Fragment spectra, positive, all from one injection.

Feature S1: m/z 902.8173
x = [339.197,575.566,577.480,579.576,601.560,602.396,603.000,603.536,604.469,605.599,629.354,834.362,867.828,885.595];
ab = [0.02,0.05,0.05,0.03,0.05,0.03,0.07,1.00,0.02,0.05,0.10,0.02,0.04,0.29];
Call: Tentative composition C57H108NO6+. Observed at 7.4 min.
Fragment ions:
  577.480 = C36H65O5+
  601.560 = C40H73O3+
  603.536 = C39H71O4+

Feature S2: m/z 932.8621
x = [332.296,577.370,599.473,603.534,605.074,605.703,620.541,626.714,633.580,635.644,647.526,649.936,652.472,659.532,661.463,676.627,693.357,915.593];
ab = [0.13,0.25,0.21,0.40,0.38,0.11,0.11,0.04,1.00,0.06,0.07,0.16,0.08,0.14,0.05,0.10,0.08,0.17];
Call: Tentative composition C59H114NO6+. Observed at 29.1 min.
Fragment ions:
  332.296 = C22H38NO+
  603.534 = C39H71O4+
  633.580 = C41H77O4+
  676.627 = C43H82NO4+

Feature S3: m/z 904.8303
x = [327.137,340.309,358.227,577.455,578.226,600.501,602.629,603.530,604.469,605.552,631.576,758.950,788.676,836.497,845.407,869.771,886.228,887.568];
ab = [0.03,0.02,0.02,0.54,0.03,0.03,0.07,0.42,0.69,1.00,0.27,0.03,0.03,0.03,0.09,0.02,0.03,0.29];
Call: The ion is C57H110NO6+. Class: Glycerolipids. Observed at 6.3 min.
Fragment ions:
  602.629 = C41H80NO+
  603.530 = C39H71O4+
  605.552 = C39H73O4+

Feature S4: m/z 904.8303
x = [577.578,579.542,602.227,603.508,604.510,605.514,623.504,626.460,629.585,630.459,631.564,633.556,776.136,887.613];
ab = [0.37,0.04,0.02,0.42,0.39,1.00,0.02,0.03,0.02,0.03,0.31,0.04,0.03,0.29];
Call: The ion is C57H110NO6+. Class: Glycerolipids. Observed at 7.0 min.
Fragment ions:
  605.514 = C38H69O5+
  631.564 = C41H75O4+

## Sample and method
Source: Mus musculus
Mass spectrometer: LTQ-FT Thermo Scientific
Material: hepatocyte lipid droplets
Treatment: fed high-fat diet
Method: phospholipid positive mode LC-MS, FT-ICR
Genotype: wild type
Project: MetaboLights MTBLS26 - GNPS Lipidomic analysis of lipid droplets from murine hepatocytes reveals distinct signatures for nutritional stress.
